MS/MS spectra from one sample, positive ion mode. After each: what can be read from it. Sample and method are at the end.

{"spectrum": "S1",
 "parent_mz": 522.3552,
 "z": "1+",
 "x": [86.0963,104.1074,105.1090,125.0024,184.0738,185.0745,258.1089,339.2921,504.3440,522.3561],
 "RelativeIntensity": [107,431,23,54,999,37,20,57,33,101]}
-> lysophosphatidylcholine; LPC 18:1; C26H52NO7P; [M+H]+. tR 6.3 min.
Peak assignments: 522.3561 = precursor; 184.0738 = C5H15NO4P+; 104.1074 = C5H14NO+; 86.0963 = C5H12N+

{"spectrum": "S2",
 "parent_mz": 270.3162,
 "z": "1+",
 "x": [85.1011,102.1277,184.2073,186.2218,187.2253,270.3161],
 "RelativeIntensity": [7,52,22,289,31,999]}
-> Composition C18H40N+; not identified further. tR 5.4 min.
Peak assignments: 270.3161 = precursor; 186.2218 = C12H28N+ (C6H12 lost); 102.1277 = C6H16N+

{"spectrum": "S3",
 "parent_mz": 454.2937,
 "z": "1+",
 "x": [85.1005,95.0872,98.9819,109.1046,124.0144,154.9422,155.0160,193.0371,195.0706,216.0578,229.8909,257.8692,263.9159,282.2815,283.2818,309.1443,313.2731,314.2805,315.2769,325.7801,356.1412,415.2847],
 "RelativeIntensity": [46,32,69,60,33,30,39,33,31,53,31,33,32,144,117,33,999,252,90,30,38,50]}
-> [M+H]+ of LPE 16:0, C21H44NO7P (rule-based lipid annotation). The spectrum gives chain length, not branching or attachment site. tR 6.2 min.
Peak assignments: 313.2731 = C19H37O3+; 85.1005 = C6H13+

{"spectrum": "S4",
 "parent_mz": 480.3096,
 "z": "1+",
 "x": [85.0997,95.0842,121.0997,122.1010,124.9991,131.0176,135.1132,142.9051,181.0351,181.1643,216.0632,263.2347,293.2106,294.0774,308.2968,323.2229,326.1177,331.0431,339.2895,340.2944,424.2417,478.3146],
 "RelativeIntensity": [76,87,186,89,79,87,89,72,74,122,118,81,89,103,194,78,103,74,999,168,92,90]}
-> Composition C23H47NO7P+; not identified further. tR 6.3 min.
Peak assignments: 339.2895 = C21H39O3+; 216.0632 = C5H15NO6P+; 124.9991 = C2H6O4P+

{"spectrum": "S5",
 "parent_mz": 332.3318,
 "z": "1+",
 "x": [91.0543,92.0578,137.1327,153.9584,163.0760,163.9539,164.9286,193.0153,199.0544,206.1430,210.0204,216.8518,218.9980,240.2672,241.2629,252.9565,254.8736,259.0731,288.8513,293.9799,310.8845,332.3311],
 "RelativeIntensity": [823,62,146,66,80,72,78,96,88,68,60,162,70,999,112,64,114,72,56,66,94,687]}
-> Benzyl-dimethyl-tetradecylammonium, CCCCCCCCCCCCCC[N+](C)(C)Cc1ccccc1 or a close isomer (C23H42N, [M]+). Class: Benzene and substituted derivatives. tR 6.2 min.
Peak assignments: 332.3311 = precursor; 240.2672 = C16H34N+ (C7H8 lost); 137.1327 = C10H17+; 91.0543 = C7H7+
Chance of each structure for C23H42N [M]+: Benzyl-dimethyl-tetradecylammonium, CCCCCCCCCCCCCC[N+](C)(C)Cc1ccccc1 (0.42); not listed (0.58)

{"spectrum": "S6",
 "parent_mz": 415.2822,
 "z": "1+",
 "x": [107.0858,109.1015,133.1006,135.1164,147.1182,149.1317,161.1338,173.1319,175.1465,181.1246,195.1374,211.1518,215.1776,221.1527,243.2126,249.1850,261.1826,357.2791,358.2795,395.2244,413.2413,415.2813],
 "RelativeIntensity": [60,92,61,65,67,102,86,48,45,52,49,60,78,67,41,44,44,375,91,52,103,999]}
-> [M+Na]+ of C24H40O4. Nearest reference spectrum ChenoDeoxyCholic acid, CC(CCC(=O)O)C1CCC2C3C(O)CC4CC(O)CCC4(C)C3CCC12C; the fit is partial, so an isomer is as likely. Could also be Deoxycholic acid (CC(CCC(=O)O)C1CCC2C3CCC4CC(O)CCC4(C)C3CC(O)C12C). tR 6.0 min.
Peak assignments: 415.2813 = precursor; 357.2791 = C24H37O2+ (H3NaO2 lost); 261.1826 = C15H26NaO2+; 249.1850 = C16H25O2+; 221.1527 = C14H21O2+; 195.1374 = C12H19O2+; 173.1319 = C13H17+; 149.1317 = C11H17+; 135.1164 = C10H15+; 133.1006 = C10H13+; 109.1015 = C8H13+; 107.0858 = C8H11+

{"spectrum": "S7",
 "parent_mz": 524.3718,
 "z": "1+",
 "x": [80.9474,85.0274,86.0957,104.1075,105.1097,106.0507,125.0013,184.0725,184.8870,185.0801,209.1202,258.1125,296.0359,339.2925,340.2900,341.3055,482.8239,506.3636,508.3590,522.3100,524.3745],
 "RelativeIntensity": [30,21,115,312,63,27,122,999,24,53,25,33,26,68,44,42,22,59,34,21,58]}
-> Level 3: LPC 18:0 | C26H54NO7P | [M+H]+. The spectrum gives chain length, not branching or attachment site. tR 6.6 min.
Peak assignments: 524.3745 = precursor; 341.3055 = C21H41O3+; 185.0801 = C9H13O4+; 184.0725 = C5H15NO4P+; 104.1075 = C5H14NO+; 86.0957 = C5H12N+

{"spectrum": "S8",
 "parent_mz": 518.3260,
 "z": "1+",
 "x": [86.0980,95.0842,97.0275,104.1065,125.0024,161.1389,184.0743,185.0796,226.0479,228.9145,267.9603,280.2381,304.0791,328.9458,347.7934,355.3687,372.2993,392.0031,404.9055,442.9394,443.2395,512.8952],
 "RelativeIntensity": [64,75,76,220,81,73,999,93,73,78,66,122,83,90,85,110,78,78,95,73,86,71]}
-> LPC 18:3, C26H48NO7P, [M+H]+; lysophosphatidylcholine by its class-specific fragments. tR 5.6 min.
Peak assignments: 226.0479 = C6H13NO6P+; 184.0743 = C5H15NO4P+; 104.1065 = C5H14NO+; 97.0275 = C5H5O2+

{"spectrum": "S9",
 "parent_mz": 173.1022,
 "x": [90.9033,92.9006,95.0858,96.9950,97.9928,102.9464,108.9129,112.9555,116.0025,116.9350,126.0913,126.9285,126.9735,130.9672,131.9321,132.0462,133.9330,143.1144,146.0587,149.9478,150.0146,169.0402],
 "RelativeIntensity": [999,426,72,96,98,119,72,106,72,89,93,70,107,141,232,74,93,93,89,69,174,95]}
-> No confident match or formula. tR 5.3 min.

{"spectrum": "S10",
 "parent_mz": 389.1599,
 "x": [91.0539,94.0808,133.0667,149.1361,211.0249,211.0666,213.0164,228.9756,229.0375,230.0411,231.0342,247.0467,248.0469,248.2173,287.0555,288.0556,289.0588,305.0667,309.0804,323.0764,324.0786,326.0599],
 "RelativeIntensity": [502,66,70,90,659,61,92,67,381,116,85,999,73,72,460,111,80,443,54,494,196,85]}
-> Unknown. tR 6.3 min.

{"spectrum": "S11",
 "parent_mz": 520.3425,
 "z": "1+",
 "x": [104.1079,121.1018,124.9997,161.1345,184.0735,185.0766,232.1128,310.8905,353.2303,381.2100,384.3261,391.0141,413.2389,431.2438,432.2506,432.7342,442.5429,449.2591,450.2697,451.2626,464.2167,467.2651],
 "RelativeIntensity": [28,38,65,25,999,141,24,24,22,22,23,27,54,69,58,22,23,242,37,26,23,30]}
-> [M+H]+ of LPC 18:2, C26H50NO7P (rule-based lipid annotation). tR 5.9 min.
Peak assignments: 432.2506 = C21H39NO6P+ (C5H12O lost); 184.0735 = C5H15NO4P+; 124.9997 = C2H6O4P+

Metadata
Species: Bifidobacterium longum
Mass spectrometer: maXis
Study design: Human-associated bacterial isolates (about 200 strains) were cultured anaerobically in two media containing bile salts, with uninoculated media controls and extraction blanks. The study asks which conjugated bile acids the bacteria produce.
Sample metadata: method: polar C18 reverse phase, positive ESI, maXis Q-ToF; extract: methanol; medium: fecal culture medium with bile salts; strain: Bifidobacterium longum subsp. longum 2_2B; time: 72 h anaerobic incubation; material: bacterial culture
Data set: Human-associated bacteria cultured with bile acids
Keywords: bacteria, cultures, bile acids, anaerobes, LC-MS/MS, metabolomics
